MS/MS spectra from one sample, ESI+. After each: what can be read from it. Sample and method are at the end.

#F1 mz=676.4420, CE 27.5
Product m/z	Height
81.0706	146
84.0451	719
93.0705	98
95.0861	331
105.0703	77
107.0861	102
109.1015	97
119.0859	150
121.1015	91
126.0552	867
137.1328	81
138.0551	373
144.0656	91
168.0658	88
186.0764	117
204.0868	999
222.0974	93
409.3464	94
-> Neutral formula C38H61NO9 ([M+H]+); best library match 3-[(2-Acetamido-2-deoxyhexopyranosyl)oxy]-16-hydroxyolean-12-en-28-oic acid, SMILES CC(O)=NC1C(OC2CCC3(C)C(CCC4(C)C3CC=C3C5CC(C)(C)CCC5(C(=O)O)C(O)CC34C)C2(C)C)OC(CO)C(O)C1O. Compound class: Lipids and lipid-like molecules > Prenol lipids.
Annotated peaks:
  81.0706 C6H9+
  84.0451 C4H6NO+
  93.0705 C7H9+
  95.0861 C7H11+
  105.0703 C8H9+
  107.0861 C8H11+
  109.1015 C8H13+
  119.0859 C9H11+
  121.1015 C9H13+
  126.0552 C6H8NO2+
  137.1328 C10H17+
  138.0551 C7H8NO2+
  144.0656 C6H10NO3+
  168.0658 C8H10NO3+
  186.0764 C8H12NO4+
  204.0868 C8H14NO5+ from *C1OC(CO)C(O)C(O)C1N=C(C)O

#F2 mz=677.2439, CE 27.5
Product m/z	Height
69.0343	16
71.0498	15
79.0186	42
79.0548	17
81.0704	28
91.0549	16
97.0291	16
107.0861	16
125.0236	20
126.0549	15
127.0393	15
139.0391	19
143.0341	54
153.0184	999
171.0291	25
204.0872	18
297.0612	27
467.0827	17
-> Ion formula C33H41O15+; adduct and structure open.
Annotated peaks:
  79.0186 C5H3O+
  143.0341 C6H7O4+
  153.0184 C7H5O4+

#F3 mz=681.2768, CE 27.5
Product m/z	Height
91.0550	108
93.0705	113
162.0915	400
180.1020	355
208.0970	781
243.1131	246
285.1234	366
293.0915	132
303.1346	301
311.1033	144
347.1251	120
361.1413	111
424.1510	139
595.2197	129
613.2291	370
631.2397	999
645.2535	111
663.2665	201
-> Level 4: C33H35F3N8O5 | [M+H]+.
Annotated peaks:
  162.0915 C10H12NO+
  180.1020 C10H14NO2+
  208.0970 C11H14NO3+
  595.2197 C32H26F3N8O+ (loss of CH10O4)
  613.2291 C32H28F3N8O2+ (loss of CH8O3)
  631.2397 C32H30F3N8O3+ (loss of CH6O2)
  645.2535 C33H32F3N8O3+ (loss of 2 H2O)
  663.2665 C33H34F3N8O4+ (loss of H2O)

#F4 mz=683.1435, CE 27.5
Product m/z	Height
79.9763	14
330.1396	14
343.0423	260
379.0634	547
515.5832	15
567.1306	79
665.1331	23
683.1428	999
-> No annotation.

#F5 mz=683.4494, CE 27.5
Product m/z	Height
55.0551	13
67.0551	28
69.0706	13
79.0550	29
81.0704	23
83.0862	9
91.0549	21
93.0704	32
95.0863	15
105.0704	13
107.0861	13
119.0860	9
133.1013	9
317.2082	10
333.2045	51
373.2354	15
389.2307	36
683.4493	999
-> C39H64NaO8+; most likely C39H64O8 as [M+Na]+. No structure assigned.
Annotated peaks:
  55.0551 C4H7+
  67.0551 C5H7+
  69.0706 C5H9+
  79.0550 C6H7+
  81.0704 C6H9+
  83.0862 C6H11+
  91.0549 C7H7+
  93.0704 C7H9+
  95.0863 C7H11+
  105.0704 C8H9+
  107.0861 C8H11+
  119.0860 C9H11+
  133.1013 C10H13+
  317.2082 C18H30NaO3+
  333.2045 C18H30NaO4+
  373.2354 C21H34NaO4+
  389.2307 C21H34NaO5+
  683.4493 C39H64NaO8+ precursor

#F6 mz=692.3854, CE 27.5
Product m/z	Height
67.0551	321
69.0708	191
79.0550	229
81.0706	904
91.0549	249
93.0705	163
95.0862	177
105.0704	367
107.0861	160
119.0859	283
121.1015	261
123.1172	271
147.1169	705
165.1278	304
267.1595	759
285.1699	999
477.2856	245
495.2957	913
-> C33H58NO14+; most likely C33H54O14 as [M+NH4]+. No structure assigned.
Annotated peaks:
  67.0551 C5H7+
  69.0708 C5H9+
  79.0550 C6H7+
  81.0706 C6H9+
  91.0549 C7H7+
  93.0705 C7H9+
  95.0862 C7H11+
  105.0704 C8H9+
  107.0861 C8H11+
  119.0859 C9H11+
  121.1015 C9H13+
  123.1172 C9H15+
  147.1169 C11H15+
  165.1278 C11H17O+
  267.1595 C15H23O4+
  285.1699 C15H25O5+
  495.2957 C27H43O8+ (loss of C6H15NO6)

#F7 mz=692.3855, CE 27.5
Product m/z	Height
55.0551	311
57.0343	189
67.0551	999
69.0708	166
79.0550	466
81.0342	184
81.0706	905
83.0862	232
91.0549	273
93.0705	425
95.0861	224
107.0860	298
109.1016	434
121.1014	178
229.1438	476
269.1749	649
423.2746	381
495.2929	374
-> C33H58NO14+; most likely C33H54O14 as [M+NH4]+. No structure assigned.
Annotated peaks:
  55.0551 C4H7+
  57.0343 C3H5O+
  67.0551 C5H7+
  69.0708 C5H9+
  79.0550 C6H7+
  81.0342 C5H5O+
  81.0706 C6H9+
  83.0862 C6H11+
  91.0549 C7H7+
  93.0705 C7H9+
  95.0861 C7H11+
  107.0860 C8H11+
  109.1016 C8H13+
  121.1014 C9H13+
  229.1438 C12H21O4+
  269.1749 C15H25O4+
  423.2746 C24H39O6+

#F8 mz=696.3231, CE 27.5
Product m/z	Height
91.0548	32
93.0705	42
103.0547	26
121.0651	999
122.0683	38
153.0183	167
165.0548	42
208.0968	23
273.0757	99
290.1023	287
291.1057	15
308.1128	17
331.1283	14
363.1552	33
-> Unassigned.

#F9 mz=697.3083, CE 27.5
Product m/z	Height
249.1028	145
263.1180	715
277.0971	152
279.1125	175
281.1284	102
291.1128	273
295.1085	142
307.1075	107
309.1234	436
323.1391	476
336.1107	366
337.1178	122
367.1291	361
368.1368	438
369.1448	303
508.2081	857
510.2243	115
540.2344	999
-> Unassigned.

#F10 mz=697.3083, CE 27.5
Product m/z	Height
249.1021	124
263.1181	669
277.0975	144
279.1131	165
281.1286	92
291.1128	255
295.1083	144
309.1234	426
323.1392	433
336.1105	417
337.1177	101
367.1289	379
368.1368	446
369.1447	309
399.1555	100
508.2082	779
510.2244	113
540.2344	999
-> Unassigned.

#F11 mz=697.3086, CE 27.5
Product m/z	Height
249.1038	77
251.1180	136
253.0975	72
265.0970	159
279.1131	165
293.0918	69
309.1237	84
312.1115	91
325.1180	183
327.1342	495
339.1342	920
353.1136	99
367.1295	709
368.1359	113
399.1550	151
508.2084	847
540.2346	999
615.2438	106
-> Unassigned.

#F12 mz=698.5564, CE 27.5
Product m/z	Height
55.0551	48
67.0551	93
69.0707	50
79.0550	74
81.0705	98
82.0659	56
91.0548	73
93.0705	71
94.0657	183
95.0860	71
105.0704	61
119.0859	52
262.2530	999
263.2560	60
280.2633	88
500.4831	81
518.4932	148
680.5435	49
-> C40H76NO8+; most likely C40H75NO8 as [M+H]+. No structure assigned. Class: Sphingolipids.
Annotated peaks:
  55.0551 C4H7+
  67.0551 C5H7+
  69.0707 C5H9+
  79.0550 C6H7+
  81.0705 C6H9+
  82.0659 C5H8N+
  91.0548 C7H7+
  93.0705 C7H9+
  94.0657 C6H8N+
  95.0860 C7H11+
  105.0704 C8H9+
  119.0859 C9H11+
  262.2530 C18H32N+
  280.2633 C18H34NO+
  500.4831 C34H62NO+ (loss of C6H14O7)
  518.4932 C34H64NO2+ (loss of C6H12O6)

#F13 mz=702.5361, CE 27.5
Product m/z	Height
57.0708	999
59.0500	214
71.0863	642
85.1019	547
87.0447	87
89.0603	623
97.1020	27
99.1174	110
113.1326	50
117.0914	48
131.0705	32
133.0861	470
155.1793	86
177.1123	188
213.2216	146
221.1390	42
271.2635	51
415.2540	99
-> C35H76NO12+; most likely C35H72O12 as [M+NH4]+. No structure assigned. Class: Organooxygen compounds.
Structure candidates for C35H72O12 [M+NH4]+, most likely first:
  CCCCCCCCCCCCCOCCOCCOCCOCCOCCOCCOCCOCCOCCOCCOCCO 30%
  CC(C)CCCCCCCCCCOCCOCCOCCOCCOCCOCCOCCOCCOCCOCCOCCO 8%
  something else 62%
Annotated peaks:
  57.0708 C4H9+
  59.0500 C3H7O+
  71.0863 C5H11+
  85.1019 C6H13+
  87.0447 C4H7O2+
  89.0603 C4H9O2+
  99.1174 C7H15+
  113.1326 C8H17+
  117.0914 C6H13O2+
  133.0861 C6H13O3+
  155.1793 C11H23+
  177.1123 C8H17O4+
  213.2216 C14H29O+
  221.1390 C10H21O5+
  271.2635 C17H35O2+
  415.2540 C18H39O10+

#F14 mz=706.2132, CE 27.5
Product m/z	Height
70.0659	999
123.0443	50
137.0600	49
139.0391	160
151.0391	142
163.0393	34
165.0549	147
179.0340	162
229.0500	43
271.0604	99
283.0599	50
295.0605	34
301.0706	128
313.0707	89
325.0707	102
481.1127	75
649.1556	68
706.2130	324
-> No annotation.

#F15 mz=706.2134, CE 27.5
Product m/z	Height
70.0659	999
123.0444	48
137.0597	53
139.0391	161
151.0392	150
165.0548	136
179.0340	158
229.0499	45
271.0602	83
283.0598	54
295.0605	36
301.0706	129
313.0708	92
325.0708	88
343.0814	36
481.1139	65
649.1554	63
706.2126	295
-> Unknown.

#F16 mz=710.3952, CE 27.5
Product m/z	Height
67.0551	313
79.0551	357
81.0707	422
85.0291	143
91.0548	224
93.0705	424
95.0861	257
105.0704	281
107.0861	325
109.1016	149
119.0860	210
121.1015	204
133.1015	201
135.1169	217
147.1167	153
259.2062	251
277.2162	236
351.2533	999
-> C33H60NO15+; most likely C33H56O15 as [M+NH4]+. No structure assigned.
Annotated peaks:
  67.0551 C5H7+
  79.0551 C6H7+
  81.0707 C6H9+
  85.0291 C4H5O2+
  91.0548 C7H7+
  93.0705 C7H9+
  95.0861 C7H11+
  105.0704 C8H9+
  107.0861 C8H11+
  109.1016 C8H13+
  119.0860 C9H11+
  121.1015 C9H13+
  133.1015 C10H13+
  135.1169 C10H15+
  147.1167 C11H15+
  259.2062 C18H27O+
  277.2162 C18H29O2+
  351.2533 C21H35O4+

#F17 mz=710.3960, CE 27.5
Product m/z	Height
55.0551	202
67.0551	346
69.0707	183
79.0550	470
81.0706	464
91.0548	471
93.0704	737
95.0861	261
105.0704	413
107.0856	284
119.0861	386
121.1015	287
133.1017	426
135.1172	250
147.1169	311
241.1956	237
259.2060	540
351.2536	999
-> C33H60NO15+; most likely C33H56O15 as [M+NH4]+. No structure assigned.
Annotated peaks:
  55.0551 C4H7+
  67.0551 C5H7+
  69.0707 C5H9+
  79.0550 C6H7+
  81.0706 C6H9+
  91.0548 C7H7+
  93.0704 C7H9+
  95.0861 C7H11+
  105.0704 C8H9+
  107.0856 C8H11+
  119.0861 C9H11+
  121.1015 C9H13+
  133.1017 C10H13+
  135.1172 C10H15+
  147.1169 C11H15+
  241.1956 C18H25+
  259.2060 C18H27O+
  351.2536 C21H35O4+

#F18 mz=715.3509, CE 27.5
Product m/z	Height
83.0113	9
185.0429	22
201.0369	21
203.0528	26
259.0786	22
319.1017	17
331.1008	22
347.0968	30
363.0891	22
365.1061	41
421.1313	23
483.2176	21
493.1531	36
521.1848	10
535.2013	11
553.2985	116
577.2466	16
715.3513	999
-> C33H56NaO15+; most likely C33H56O15 as [M+Na]+. No structure assigned.
Annotated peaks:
  83.0113 C2H4NaO2+
  185.0429 C6H10NaO5+
  201.0369 C6H10NaO6+
  203.0528 C6H12NaO6+
  259.0786 C9H16NaO7+
  331.1008 C12H20NaO9+
  347.0968 C14H19O10+
  363.0891 C12H20NaO11+
  365.1061 C12H22NaO11+
  421.1313 C15H26NaO12+
  493.1531 C18H30NaO14+
  521.1848 C20H34NaO14+ (loss of C13H22O)
  553.2985 C27H46NaO10+ (loss of C6H10O5)
  577.2466 C24H42NaO14+ (loss of C9H14O)
  715.3513 C33H56NaO15+ precursor

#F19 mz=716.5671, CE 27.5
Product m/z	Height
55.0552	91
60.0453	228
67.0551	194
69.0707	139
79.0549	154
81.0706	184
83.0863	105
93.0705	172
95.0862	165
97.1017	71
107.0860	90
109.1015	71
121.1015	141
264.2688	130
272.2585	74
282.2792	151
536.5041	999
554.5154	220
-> Ion formula C40H78NO9+; adduct and structure open. Class: Sphingolipids.
Annotated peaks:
  55.0552 C4H7+
  60.0453 C2H6NO+
  67.0551 C5H7+
  69.0707 C5H9+
  79.0549 C6H7+
  81.0706 C6H9+
  83.0863 C6H11+
  93.0705 C7H9+
  95.0862 C7H11+
  97.1017 C7H13+
  107.0860 C8H11+
  109.1015 C8H13+
  121.1015 C9H13+
  264.2688 C18H34N+
  272.2585 C16H34NO2+
  282.2792 C18H36NO+
  536.5041 C34H66NO3+ (loss of C6H12O6)
  554.5154 C34H68NO4+ (loss of C6H10O5)

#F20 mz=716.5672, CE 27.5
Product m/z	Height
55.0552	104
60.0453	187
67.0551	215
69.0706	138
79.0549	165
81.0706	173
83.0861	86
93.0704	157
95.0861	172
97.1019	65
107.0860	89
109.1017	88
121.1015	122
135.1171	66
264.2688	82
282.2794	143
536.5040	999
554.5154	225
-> Ion formula C40H78NO9+; adduct and structure open. Class: Sphingolipids.
Annotated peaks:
  55.0552 C4H7+
  60.0453 C2H6NO+
  67.0551 C5H7+
  69.0706 C5H9+
  79.0549 C6H7+
  81.0706 C6H9+
  83.0861 C6H11+
  93.0704 C7H9+
  95.0861 C7H11+
  97.1019 C7H13+
  107.0860 C8H11+
  109.1017 C8H13+
  121.1015 C9H13+
  135.1171 C10H15+
  264.2688 C18H34N+
  282.2794 C18H36NO+
  536.5040 C34H66NO3+ (loss of C6H12O6)
  554.5154 C34H68NO4+ (loss of C6H10O5)

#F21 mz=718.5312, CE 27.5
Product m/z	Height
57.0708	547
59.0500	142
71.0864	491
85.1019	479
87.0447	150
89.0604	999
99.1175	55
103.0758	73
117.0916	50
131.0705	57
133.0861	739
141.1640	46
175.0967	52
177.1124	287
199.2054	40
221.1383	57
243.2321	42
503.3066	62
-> C35H76NO13+; most likely C35H72O13 as [M+NH4]+. No structure assigned. Class: Organooxygen compounds.
Structure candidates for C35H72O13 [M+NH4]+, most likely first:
  CCCCCCCCCCCOCCOCCOCCOCCOCCOCCOCCOCCOCCOCCOCCOCCO 48%
  something else 52%
Annotated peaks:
  57.0708 C4H9+
  59.0500 C3H7O+
  71.0864 C5H11+
  85.1019 C6H13+
  87.0447 C4H7O2+
  89.0604 C4H9O2+
  99.1175 C7H15+
  103.0758 C5H11O2+
  117.0916 C6H13O2+
  131.0705 C6H11O3+
  133.0861 C6H13O3+
  141.1640 C10H21+
  175.0967 C8H15O4+
  177.1124 C8H17O4+
  199.2054 C13H27O+
  221.1383 C10H21O5+
  243.2321 C15H31O2+
  503.3066 C22H47O12+

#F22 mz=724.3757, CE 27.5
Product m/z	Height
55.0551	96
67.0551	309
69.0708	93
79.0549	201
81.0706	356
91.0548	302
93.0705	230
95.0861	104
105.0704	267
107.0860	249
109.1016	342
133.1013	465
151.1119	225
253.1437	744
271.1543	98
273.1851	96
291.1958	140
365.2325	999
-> C33H58NO16+; most likely C33H54O16 as [M+NH4]+. No structure assigned.
Annotated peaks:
  55.0551 C4H7+
  67.0551 C5H7+
  69.0708 C5H9+
  79.0549 C6H7+
  81.0706 C6H9+
  91.0548 C7H7+
  93.0705 C7H9+
  95.0861 C7H11+
  105.0704 C8H9+
  107.0860 C8H11+
  109.1016 C8H13+
  133.1013 C10H13+
  151.1119 C10H15O+
  253.1437 C14H21O4+
  271.1543 C14H23O5+
  273.1851 C18H25O2+
  291.1958 C18H27O3+
  365.2325 C21H33O5+

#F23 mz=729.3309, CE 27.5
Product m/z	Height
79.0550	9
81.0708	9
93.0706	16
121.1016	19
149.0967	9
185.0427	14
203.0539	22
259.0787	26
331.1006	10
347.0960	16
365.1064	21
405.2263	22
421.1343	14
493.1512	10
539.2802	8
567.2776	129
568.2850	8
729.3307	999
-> C33H54NaO16+; most likely C33H54O16 as [M+Na]+. No structure assigned.
Annotated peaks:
  79.0550 C6H7+
  81.0708 C6H9+
  93.0706 C7H9+
  121.1016 C9H13+
  149.0967 C10H13O+
  185.0427 C6H10NaO5+
  203.0539 C6H12NaO6+
  259.0787 C9H16NaO7+
  331.1006 C12H20NaO9+
  347.0960 C12H20NaO10+
  365.1064 C12H22NaO11+
  405.2263 C21H34NaO6+
  421.1343 C17H25O12+
  567.2776 C27H44NaO11+ (loss of C6H10O5)
  729.3307 C33H54NaO16+ precursor

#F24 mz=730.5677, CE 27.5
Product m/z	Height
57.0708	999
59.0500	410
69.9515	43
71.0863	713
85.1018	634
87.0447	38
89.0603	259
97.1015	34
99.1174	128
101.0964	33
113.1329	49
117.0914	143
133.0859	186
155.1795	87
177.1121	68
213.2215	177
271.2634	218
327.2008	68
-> C37H80NO12+; most likely C37H76O12 as [M+NH4]+. No structure assigned. Class: Organooxygen compounds.
Structure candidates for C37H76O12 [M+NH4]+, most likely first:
  CCCCCCCCCCCCOCC(C)OCC(C)OCC(C)OCCOCCOCCOCCOCCOCCOCCOCCO (in silico) 12%
  CCCCCCCCCCCCCCCOCCOCCOCCOCCOCCOCCOCCOCCOCCOCCOCCO 6%
  something else 82%
Annotated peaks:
  57.0708 C4H9+
  59.0500 C3H7O+
  71.0863 C5H11+
  85.1018 C6H13+
  89.0603 C4H9O2+
  99.1174 C7H15+
  113.1329 C8H17+
  117.0914 C6H13O2+
  133.0859 C6H13O3+
  155.1795 C11H23+
  177.1121 C8H17O4+
  213.2215 C14H29O+
  271.2634 C17H35O2+
  327.2008 C14H31O8+

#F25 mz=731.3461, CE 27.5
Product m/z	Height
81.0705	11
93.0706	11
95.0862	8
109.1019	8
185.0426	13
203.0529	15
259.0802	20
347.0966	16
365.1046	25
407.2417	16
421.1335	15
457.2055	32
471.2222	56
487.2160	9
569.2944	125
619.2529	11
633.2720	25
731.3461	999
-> C33H56NaO16+; most likely C33H56O16 as [M+Na]+. No structure assigned.
Annotated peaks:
  81.0705 C6H9+
  93.0706 C7H9+
  95.0862 C7H11+
  109.1019 C8H13+
  185.0426 C6H10NaO5+
  203.0529 C6H12NaO6+
  259.0802 C9H16NaO7+
  347.0966 C14H19O10+
  407.2417 C21H36NaO6+
  457.2055 C20H34NaO10+
  487.2160 C21H36NaO11+
  569.2944 C27H46NaO11+ (loss of C6H10O5)
  633.2720 C27H46NaO15+ (loss of C6H10O)
  731.3461 C33H56NaO16+ precursor

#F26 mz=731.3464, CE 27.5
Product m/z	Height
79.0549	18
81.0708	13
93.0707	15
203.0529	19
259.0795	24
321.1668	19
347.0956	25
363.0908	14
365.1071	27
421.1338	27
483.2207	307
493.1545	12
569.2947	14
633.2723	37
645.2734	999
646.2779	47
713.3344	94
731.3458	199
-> Unassigned.

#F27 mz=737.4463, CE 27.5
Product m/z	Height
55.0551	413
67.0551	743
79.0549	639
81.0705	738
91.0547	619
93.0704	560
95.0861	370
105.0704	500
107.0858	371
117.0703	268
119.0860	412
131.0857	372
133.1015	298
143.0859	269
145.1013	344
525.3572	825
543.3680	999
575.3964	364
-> Ion formula C40H65O12+; adduct and structure open.
Annotated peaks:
  55.0551 C4H7+
  67.0551 C5H7+
  79.0549 C6H7+
  81.0705 C6H9+
  91.0547 C7H7+
  93.0704 C7H9+
  95.0861 C7H11+
  105.0704 C8H9+
  107.0858 C8H11+
  117.0703 C9H9+
  119.0860 C9H11+
  131.0857 C10H11+
  133.1015 C10H13+
  143.0859 C11H11+
  145.1013 C11H13+
  525.3572 C33H49O5+
  543.3680 C33H51O6+ (loss of C7H14O6)
  575.3964 C34H55O7+ (loss of C6H10O5)

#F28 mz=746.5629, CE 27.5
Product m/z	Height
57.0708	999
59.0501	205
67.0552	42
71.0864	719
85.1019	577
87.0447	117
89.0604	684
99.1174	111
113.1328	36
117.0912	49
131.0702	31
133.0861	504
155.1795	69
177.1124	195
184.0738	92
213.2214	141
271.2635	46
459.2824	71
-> C37H80NO13+; most likely C37H76O13 as [M+NH4]+. No structure assigned. Class: Organooxygen compounds.
Structure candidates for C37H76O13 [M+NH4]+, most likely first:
  CCCCCCCCOCC(C)OCC(C)OCC(C)OCC(C)OCC(C)OCCOCCOCCOCCOCCOCCOCCO (in silico) 16%
  CCCCCCCCCCCCCOCCOCCOCCOCCOCCOCCOCCOCCOCCOCCOCCOCCO 3%
  something else 81%
Annotated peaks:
  57.0708 C4H9+
  59.0501 C3H7O+
  67.0552 C5H7+
  71.0864 C5H11+
  85.1019 C6H13+
  87.0447 C4H7O2+
  89.0604 C4H9O2+
  99.1174 C7H15+
  117.0912 C6H13O2+
  133.0861 C6H13O3+
  155.1795 C11H23+
  177.1124 C8H17O4+
  213.2214 C14H29O+
  271.2635 C17H35O2+

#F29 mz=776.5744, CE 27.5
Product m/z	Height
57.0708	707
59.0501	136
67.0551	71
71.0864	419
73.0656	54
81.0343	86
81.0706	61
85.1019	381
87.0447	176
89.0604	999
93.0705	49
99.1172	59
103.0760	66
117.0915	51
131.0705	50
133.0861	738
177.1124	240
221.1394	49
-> C38H82NO14+; most likely C38H78O14 as [M+NH4]+. No structure assigned. Class: Organooxygen compounds.
Structure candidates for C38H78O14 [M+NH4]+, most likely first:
  CCCCCCCCCCCCOCCOCCOCCOCCOCCOCCOCCOCCOCCOCCOCCOCCOCCO 47%
  something else 53%
Annotated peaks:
  57.0708 C4H9+
  59.0501 C3H7O+
  67.0551 C5H7+
  71.0864 C5H11+
  73.0656 C4H9O+
  81.0343 C5H5O+
  81.0706 C6H9+
  85.1019 C6H13+
  87.0447 C4H7O2+
  89.0604 C4H9O2+
  93.0705 C7H9+
  99.1172 C7H15+
  103.0760 C5H11O2+
  117.0915 C6H13O2+
  131.0705 C6H11O3+
  133.0861 C6H13O3+
  177.1124 C8H17O4+
  221.1394 C10H21O5+

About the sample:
Species named by the depositors: Calliandra haematocephala
Instrument: Q Exactive
Data set: Reference metabolome of Calliandra haematocephala, several tissues, redundant spectra removed
